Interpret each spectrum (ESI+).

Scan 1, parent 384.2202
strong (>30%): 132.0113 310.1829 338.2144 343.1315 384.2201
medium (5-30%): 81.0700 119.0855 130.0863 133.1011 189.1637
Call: Likely formula C20H33NO4S ([M+H]+, ion C20H34NO4S+). Elutes at 323 s.
Peak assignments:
  81.0700: C6H9+
  119.0855: C9H11+
  130.0863: C6H12NO2+
  132.0113: C4H6NO2S+
  189.1637: C14H21+
  310.1829: C17H28NO2S+ loss of C3H6O2
  338.2144: C19H32NO2S+ loss of CH2O2
  384.2201: precursor

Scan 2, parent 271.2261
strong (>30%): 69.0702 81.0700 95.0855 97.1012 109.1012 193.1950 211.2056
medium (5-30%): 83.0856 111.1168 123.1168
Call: Ion formula C16H31O3+; adduct and structure open. Likely class: Fatty Acyls. Elutes at 323 s.
Peak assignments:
  69.0702: C5H9+
  81.0700: C6H9+
  83.0856: C6H11+
  95.0855: C7H11+
  97.1012: C7H13+
  109.1012: C8H13+
  111.1168: C8H15+
  123.1168: C9H15+
  193.1950: C14H25+ loss of C2H6O3
  211.2056: C14H27O+ loss of C2H4O2

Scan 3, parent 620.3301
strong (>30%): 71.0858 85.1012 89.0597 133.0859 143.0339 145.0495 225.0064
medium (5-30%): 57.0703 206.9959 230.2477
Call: Ion formula C26H54NO13S+; adduct and structure open. Likely class: Fatty Acyls. Elutes at 324 s.
Peak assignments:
  57.0703: C4H9+
  71.0858: C5H11+
  85.1012: C6H13+
  89.0597: C4H9O2+
  143.0339: C6H7O4+
  145.0495: C6H9O4+
  206.9959: C6H7O6S+
  225.0064: C6H9O7S+
  230.2477: C14H32NO+

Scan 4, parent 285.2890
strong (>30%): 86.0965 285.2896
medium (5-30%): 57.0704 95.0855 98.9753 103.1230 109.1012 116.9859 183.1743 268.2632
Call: Likely formula C17H36N2O ([M+H]+, ion C17H37N2O+). Elutes at 325 s.
Peak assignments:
  57.0704: C4H9+
  86.0965: C5H12N+
  95.0855: C7H11+
  103.1230: C5H15N2+
  109.1012: C8H13+
  183.1743: C12H23O+
  268.2632: C17H34NO+ loss of NH3
  285.2896: precursor

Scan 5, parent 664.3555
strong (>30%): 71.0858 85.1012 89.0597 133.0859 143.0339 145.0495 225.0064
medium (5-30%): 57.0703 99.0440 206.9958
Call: Likely formula C28H54O14S ([M+NH4]+, ion C28H58NO14S+). Likely class: Fatty Acyls. Elutes at 325 s.
Ranked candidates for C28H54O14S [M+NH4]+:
  CCCCCCCCCCOCCOCCOCCOCCOCCOCCOCCOC(=O)CC(C(=O)O)S(=O)(=O)O (in silico), p=0.05
  CCCCCCCCCCOCCOCCOCCOCCOCCOCCOCCOC(=O)C(CC(=O)O)S(=O)(=O)O (in silico), p=0.05
  other, p=0.90
Peak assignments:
  57.0703: C4H9+
  71.0858: C5H11+
  85.1012: C6H13+
  89.0597: C4H9O2+
  99.0440: C5H7O2+
  143.0339: C6H7O4+
  145.0495: C6H9O4+
  206.9958: C6H7O6S+
  225.0064: C6H9O7S+

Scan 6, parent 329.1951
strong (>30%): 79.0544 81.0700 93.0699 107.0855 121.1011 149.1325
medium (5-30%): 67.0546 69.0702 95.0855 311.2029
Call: Likely formula C17H28O6 ([M+H]+, ion C17H29O6+). Elutes at 327 s.
Peak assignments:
  67.0546: C5H7+
  69.0702: C5H9+
  79.0544: C6H7+
  81.0700: C6H9+
  93.0699: C7H9+
  95.0855: C7H11+
  107.0855: C8H11+
  121.1011: C9H13+
  149.1325: C11H17+

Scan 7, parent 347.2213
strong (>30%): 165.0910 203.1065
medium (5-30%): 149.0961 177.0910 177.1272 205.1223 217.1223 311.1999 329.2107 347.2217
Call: Likely formula C21H30O4 ([M+H]+, ion C21H31O4+). Elutes at 329 s.
Ranked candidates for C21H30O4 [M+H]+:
  Cc1c(C)c2c(c(C)c1O)C=CC(C)(CCCC(C)CCC(=O)O)O2 (in silico), p=0.13
  other, p=0.87
Peak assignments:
  149.0961: C10H13O+
  165.0910: C10H13O2+
  177.0910: C11H13O2+
  177.1272: C12H17O+
  203.1065: C13H15O2+
  205.1223: C13H17O2+
  217.1223: C14H17O2+
  311.1999: C21H27O2+ loss of 2 H2O
  329.2107: C21H29O3+ loss of H2O
  347.2217: precursor

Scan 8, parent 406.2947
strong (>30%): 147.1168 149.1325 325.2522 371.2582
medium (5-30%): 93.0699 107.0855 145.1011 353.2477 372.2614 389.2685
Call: Ion formula C24H40NO4+; adduct and structure open. Likely class: Steroids and steroid derivatives. Elutes at 329 s.
Peak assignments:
  93.0699: C7H9+
  107.0855: C8H11+
  145.1011: C11H13+
  147.1168: C11H15+
  149.1325: C11H17+
  325.2522: C23H33O+ loss of CH7NO3
  353.2477: C24H33O2+ loss of 2 H2O + NH3
  371.2582: C24H35O3+ loss of H2O + NH3
  389.2685: C24H37O4+ loss of NH3

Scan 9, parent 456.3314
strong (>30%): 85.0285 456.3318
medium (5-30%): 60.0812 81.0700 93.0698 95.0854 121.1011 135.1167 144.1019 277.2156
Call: acylcarnitine; CAR 18:2;O2; C25H45NO6; [M+H]+. Elutes at 331 s.
Peak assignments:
  60.0812: C3H10N+
  81.0700: C6H9+
  85.0285: C4H5O2+
  93.0698: C7H9+
  95.0854: C7H11+
  121.1011: C9H13+
  135.1167: C10H15+
  144.1019: C7H14NO2+
  277.2156: C18H29O2+
  456.3318: precursor

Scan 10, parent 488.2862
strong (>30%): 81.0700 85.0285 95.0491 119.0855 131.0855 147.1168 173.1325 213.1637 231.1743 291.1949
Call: Ion formula C24H42NO9+; adduct and structure open. Elutes at 334 s.
Peak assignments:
  81.0700: C6H9+
  85.0285: C4H5O2+
  95.0491: C6H7O+
  119.0855: C9H11+
  131.0855: C10H11+
  147.1168: C11H15+
  173.1325: C13H17+
  213.1637: C16H21+
  231.1743: C16H23O+
  291.1949: C18H27O3+

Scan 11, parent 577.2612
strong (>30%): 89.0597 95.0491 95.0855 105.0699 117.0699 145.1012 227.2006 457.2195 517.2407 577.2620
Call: Likely formula C28H42O11 ([M+Na]+, ion C28H42NaO11+). Elutes at 338 s.
Peak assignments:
  89.0597: C4H9O2+
  95.0491: C6H7O+
  95.0855: C7H11+
  105.0699: C8H9+
  117.0699: C9H9+
  145.1012: C11H13+
  227.2006: C14H27O2+
  517.2407: C26H38NaO9+ loss of C2H4O2
  577.2620: precursor

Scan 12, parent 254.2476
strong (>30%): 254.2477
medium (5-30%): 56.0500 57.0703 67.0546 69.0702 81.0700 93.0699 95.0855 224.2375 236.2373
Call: Ion formula C16H32NO+; adduct and structure open. Elutes at 339 s.
Peak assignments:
  56.0500: C3H6N+
  57.0703: C4H9+
  67.0546: C5H7+
  69.0702: C5H9+
  81.0700: C6H9+
  93.0699: C7H9+
  95.0855: C7H11+
  224.2375: C15H30N+ loss of CH2O
  236.2373: C16H30N+ loss of H2O
  254.2477: precursor

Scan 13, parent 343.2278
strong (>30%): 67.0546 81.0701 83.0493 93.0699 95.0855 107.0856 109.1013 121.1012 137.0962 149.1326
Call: Tentative composition C22H31O3+. Elutes at 339 s.
Peak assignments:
  67.0546: C5H7+
  81.0701: C6H9+
  83.0493: C5H7O+
  93.0699: C7H9+
  95.0855: C7H11+
  107.0856: C8H11+
  109.1013: C8H13+
  121.1012: C9H13+
  137.0962: C9H13O+
  149.1326: C11H17+

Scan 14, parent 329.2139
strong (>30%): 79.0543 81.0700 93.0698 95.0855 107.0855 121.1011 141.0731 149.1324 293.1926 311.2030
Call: Level 4: C18H30FO4+. Elutes at 339 s.
Peak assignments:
  79.0543: C6H7+
  81.0700: C6H9+
  93.0698: C7H9+
  95.0855: C7H11+
  107.0855: C8H11+
  121.1011: C9H13+
  149.1324: C11H17+
  293.1926: C18H26FO2+ loss of 2 H2O
  311.2030: C18H28FO3+ loss of H2O

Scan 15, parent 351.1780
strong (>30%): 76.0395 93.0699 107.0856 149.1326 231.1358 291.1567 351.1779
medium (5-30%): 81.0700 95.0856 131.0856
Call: Likely formula C17H28O6 ([M+Na]+, ion C17H28NaO6+). Elutes at 342 s.
Peak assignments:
  81.0700: C6H9+
  93.0699: C7H9+
  95.0856: C7H11+
  107.0856: C8H11+
  131.0856: C10H11+
  149.1326: C11H17+
  231.1358: C13H20NaO2+
  291.1567: C15H24NaO4+ loss of C2H4O2
  351.1779: precursor

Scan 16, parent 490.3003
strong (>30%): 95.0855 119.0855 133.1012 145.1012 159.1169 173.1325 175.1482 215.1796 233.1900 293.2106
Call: Likely formula C24H40O9 ([M+NH4]+, ion C24H44NO9+). Elutes at 342 s.
Peak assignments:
  95.0855: C7H11+
  119.0855: C9H11+
  145.1012: C11H13+
  159.1169: C12H15+
  173.1325: C13H17+
  175.1482: C13H19+
  215.1796: C16H23+
  233.1900: C16H25O+
  293.2106: C18H29O3+

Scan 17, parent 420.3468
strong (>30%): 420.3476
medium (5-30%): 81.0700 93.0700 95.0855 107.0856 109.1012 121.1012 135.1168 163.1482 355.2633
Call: Ion formula C26H46NO3+; adduct and structure open. Elutes at 344 s.
Peak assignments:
  81.0700: C6H9+
  93.0700: C7H9+
  95.0855: C7H11+
  107.0856: C8H11+
  109.1012: C8H13+
  121.1012: C9H13+
  135.1168: C10H15+
  163.1482: C12H19+
  420.3476: precursor

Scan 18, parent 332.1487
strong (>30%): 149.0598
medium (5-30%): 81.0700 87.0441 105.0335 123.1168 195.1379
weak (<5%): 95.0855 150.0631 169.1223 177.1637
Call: Ion formula C18H22NO5+; adduct and structure open. Elutes at 345 s.
Peak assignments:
  81.0700: C6H9+
  87.0441: C4H7O2+
  105.0335: C7H5O+
  123.1168: C9H15+
  149.0598: C9H9O2+
  195.1379: C12H19O2+

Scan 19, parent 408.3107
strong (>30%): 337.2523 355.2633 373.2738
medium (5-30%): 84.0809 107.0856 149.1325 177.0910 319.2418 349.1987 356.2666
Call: Ion formula C24H42NO4+; adduct and structure open. Likely class: Steroids and steroid derivatives. Elutes at 345 s.
Peak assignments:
  107.0856: C8H11+
  149.1325: C11H17+
  177.0910: C11H13O2+
  319.2418: C24H31+ loss of H11NO4
  337.2523: C24H33O+ loss of H9NO3
  355.2633: C24H35O2+ loss of 2 H2O + NH3
  373.2738: C24H37O3+ loss of H2O + NH3

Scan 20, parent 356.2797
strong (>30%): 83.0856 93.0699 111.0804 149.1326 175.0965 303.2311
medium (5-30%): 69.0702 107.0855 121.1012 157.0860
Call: Likely formula C20H34O4 ([M+NH4]+, ion C20H38NO4+). Elutes at 348 s.
Peak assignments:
  69.0702: C5H9+
  83.0856: C6H11+
  93.0699: C7H9+
  107.0855: C8H11+
  111.0804: C7H11O+
  121.1012: C9H13+
  149.1326: C11H17+
  157.0860: C8H13O3+
  175.0965: C8H15O4+
  303.2311: C20H31O2+ loss of 2 H2O + NH3

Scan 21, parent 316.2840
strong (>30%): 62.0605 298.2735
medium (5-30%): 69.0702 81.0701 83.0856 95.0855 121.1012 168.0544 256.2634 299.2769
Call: Level 3: related to the [M+H]+ ion of 3-hydroxyhexadecanoyl glycine, CCCCCCCCCCCCCC(O)CC(=O)NCC(=O)O, with +H2 -O (-13.9793 Da). That gives C18H37NO3 ([M+H]+). Likely change: a carbonyl reduced to CH2. The link is tentative. Elutes at 350 s.
Peak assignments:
  62.0605: C2H8NO+
  69.0702: C5H9+
  81.0701: C6H9+
  83.0856: C6H11+
  95.0855: C7H11+
  121.1012: C9H13+
  298.2735: C18H36NO2+ loss of H2O

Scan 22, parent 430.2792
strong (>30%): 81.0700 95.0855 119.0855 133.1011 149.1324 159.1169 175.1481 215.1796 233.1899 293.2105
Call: Likely formula C22H36O7 ([M+NH4]+, ion C22H40NO7+). Elutes at 351 s.
Peak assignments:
  81.0700: C6H9+
  95.0855: C7H11+
  119.0855: C9H11+
  149.1324: C11H17+
  159.1169: C12H15+
  175.1481: C13H19+
  215.1796: C16H23+
  233.1899: C16H25O+
  293.2105: C18H29O3+

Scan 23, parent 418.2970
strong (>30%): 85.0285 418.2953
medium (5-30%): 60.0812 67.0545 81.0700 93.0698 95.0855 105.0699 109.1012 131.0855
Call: Level 3: CAR 18:5 | C25H39NO4 | [M+H]+. The chain is known only by its carbons and double bonds. Elutes at 353 s.
Peak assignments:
  60.0812: C3H10N+
  67.0545: C5H7+
  81.0700: C6H9+
  85.0285: C4H5O2+
  93.0698: C7H9+
  95.0855: C7H11+
  105.0699: C8H9+
  109.1012: C8H13+
  131.0855: C10H11+
  418.2953: precursor

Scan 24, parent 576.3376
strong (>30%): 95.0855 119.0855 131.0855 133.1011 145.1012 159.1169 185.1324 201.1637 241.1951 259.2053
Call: Likely formula C28H46O11 ([M+NH4]+, ion C28H50NO11+). Elutes at 353 s.
Peak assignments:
  95.0855: C7H11+
  119.0855: C9H11+
  131.0855: C10H11+
  145.1012: C11H13+
  159.1169: C12H15+
  185.1324: C14H17+
  201.1637: C15H21+
  241.1951: C18H25+
  259.2053: C18H27O+

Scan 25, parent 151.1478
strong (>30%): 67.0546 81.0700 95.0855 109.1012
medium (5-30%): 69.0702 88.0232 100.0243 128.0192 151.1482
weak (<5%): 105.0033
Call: Ion formula C11H19+; adduct and structure open. Elutes at 354 s.
Peak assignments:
  67.0546: C5H7+ loss of C6H12
  69.0702: C5H9+ loss of C6H10
  81.0700: C6H9+ loss of C5H10
  95.0855: C7H11+ loss of C4H8
  109.1012: C8H13+ loss of C3H6
  151.1482: precursor

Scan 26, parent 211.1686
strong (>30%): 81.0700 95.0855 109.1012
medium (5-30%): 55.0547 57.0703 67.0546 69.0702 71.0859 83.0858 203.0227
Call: Ion formula C13H23O2+; adduct and structure open. Elutes at 355 s.
Peak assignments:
  55.0547: C4H7+
  57.0703: C4H9+
  67.0546: C5H7+
  69.0702: C5H9+
  71.0859: C5H11+
  81.0700: C6H9+
  83.0858: C6H11+
  95.0855: C7H11+
  109.1012: C8H13+

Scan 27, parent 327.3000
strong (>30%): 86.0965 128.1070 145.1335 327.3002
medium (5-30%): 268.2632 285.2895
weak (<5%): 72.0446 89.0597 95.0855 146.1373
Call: Likely formula C19H38N2O2 ([M+H]+, ion C19H39N2O2+). Likely class: Carboximidic acids and derivatives. Elutes at 358 s.
Ranked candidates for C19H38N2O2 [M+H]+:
  CCCCCCCCCCCC(=O)NCCCCCNC(C)=O (in silico), p=0.21
  other, p=0.79
Peak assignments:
  72.0446: C3H6NO+
  86.0965: C5H12N+
  128.1070: C7H14NO+
  145.1335: C7H17N2O+
  268.2632: C17H34NO+ loss of C2H5NO
  285.2895: C17H37N2O+ loss of C2H2O
  327.3002: precursor

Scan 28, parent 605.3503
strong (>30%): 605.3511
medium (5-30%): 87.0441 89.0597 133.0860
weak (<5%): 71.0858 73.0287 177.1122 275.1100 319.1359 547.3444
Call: Likely formula C28H54O12 ([M+Na]+, ion C28H54NaO12+). Elutes at 359 s.
Ranked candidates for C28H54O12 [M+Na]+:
  CCCCCCCCCC(=O)OCCOCCOCCOCCOCCOCCOCCOCCOCC(=O)O, p=0.43
  other, p=0.57
Peak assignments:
  71.0858: C5H11+
  73.0287: C3H5O2+
  87.0441: C4H7O2+
  89.0597: C4H9O2+
  177.1122: C8H17O4+
  275.1100: C10H20NaO7+
  319.1359: C12H24NaO8+
  605.3511: precursor

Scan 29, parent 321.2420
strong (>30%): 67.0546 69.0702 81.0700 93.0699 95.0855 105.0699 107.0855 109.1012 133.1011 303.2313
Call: C20H33O3+ fits the precursor and fragments; [M+H]+ of C20H32O3. Structure not assigned. Elutes at 363 s.
Peak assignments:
  67.0546: C5H7+
  69.0702: C5H9+
  81.0700: C6H9+
  93.0699: C7H9+
  95.0855: C7H11+
  105.0699: C8H9+
  107.0855: C8H11+
  109.1012: C8H13+
  303.2313: C20H31O2+ loss of H2O

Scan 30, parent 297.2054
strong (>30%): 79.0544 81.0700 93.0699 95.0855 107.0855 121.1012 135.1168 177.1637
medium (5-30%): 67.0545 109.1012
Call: Ion C17H29O4+; neutral C17H28O4, RDBE 4; structure open. Elutes at 364 s.
Peak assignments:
  67.0545: C5H7+
  79.0544: C6H7+
  81.0700: C6H9+
  93.0699: C7H9+
  95.0855: C7H11+
  107.0855: C8H11+
  109.1012: C8H13+
  121.1012: C9H13+
  135.1168: C10H15+
  177.1637: C13H21+

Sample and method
Organism or sample type: Homo sapiens
Acquired on: Q Exactive
Study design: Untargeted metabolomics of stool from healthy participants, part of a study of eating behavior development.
Extract: ethanol-water (9:1)
Method: C18 RP-UHPLC, Q Exactive, positive mode
Material: stool
Clinical group: healthy
Project: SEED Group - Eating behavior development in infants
Tags: Metabolomics
